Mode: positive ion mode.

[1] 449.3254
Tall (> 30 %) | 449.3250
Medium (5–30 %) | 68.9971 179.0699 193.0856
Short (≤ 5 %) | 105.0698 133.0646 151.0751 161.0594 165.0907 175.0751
Best ion formula, uncertain: C27H45O5+. It comes off at 9.4 min.
Fragment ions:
- 449.3250 precursor
- 193.0856 C11H13O3+
- 179.0699 C10H11O3+
- 175.0751 C11H11O2+
- 165.0907 C10H13O2+
- 161.0594 C10H9O2+
- 151.0751 C9H11O2+
- 133.0646 C9H9O+
- 105.0698 C8H9+
- 68.9971 C3HO2+

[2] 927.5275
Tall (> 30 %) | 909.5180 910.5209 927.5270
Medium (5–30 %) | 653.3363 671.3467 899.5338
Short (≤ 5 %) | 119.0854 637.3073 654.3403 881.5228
Unknown. It comes off at 9.5 min.

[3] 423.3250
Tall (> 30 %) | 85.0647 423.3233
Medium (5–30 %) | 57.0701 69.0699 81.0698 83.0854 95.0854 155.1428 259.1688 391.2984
Best ion formula, uncertain: C29H43O2+. It comes off at 9.6 min.
Fragment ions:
- 423.3233 precursor
- 391.2984 C28H39O+ loss of CH4O
- 259.1688 C17H23O2+ loss of C12H20
- 155.1428 C10H19O+
- 95.0854 C7H11+
- 85.0647 C5H9O+
- 83.0854 C6H11+
- 81.0698 C6H9+
- 69.0699 C5H9+
- 57.0701 C4H9+

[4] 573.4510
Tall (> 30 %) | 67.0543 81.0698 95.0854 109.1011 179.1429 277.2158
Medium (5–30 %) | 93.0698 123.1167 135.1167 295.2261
Best ion formula, uncertain: C36H61O5+. It comes off at 9.4 min.
Fragment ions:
- 295.2261 C18H31O3+
- 277.2158 C18H29O2+
- 179.1429 C12H19O+
- 135.1167 C10H15+
- 123.1167 C9H15+
- 109.1011 C8H13+
- 95.0854 C7H11+
- 93.0698 C7H9+
- 81.0698 C6H9+
- 67.0543 C5H7+

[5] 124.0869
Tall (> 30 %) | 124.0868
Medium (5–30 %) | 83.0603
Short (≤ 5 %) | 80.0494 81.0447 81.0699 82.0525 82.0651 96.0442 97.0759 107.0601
Ion formula C6H10N3+; adduct and structure open. Class: Diazines. It comes off at 9.5 min.
Fragment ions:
- 124.0868 precursor
- 107.0601 C6H7N2+ loss of NH3
- 97.0759 C5H9N2+ loss of HCN
- 83.0603 C4H7N2+ loss of C2H3N
- 82.0651 C5H8N+ loss of CH2N2
- 81.0447 C4H5N2+ loss of C2H5N
- 80.0494 C5H6N+ loss of CH4N2

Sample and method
Organism or sample type: Alternaria
Instrument: Q Exactive
Preparation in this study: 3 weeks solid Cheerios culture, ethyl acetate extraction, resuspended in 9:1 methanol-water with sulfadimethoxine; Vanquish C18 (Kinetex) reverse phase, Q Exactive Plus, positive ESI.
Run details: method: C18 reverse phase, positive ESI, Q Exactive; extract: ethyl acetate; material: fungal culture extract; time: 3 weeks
Study: Chemical and Genetic Fungal Diversity
Tags: LCMS, ALTERNARIA
Repository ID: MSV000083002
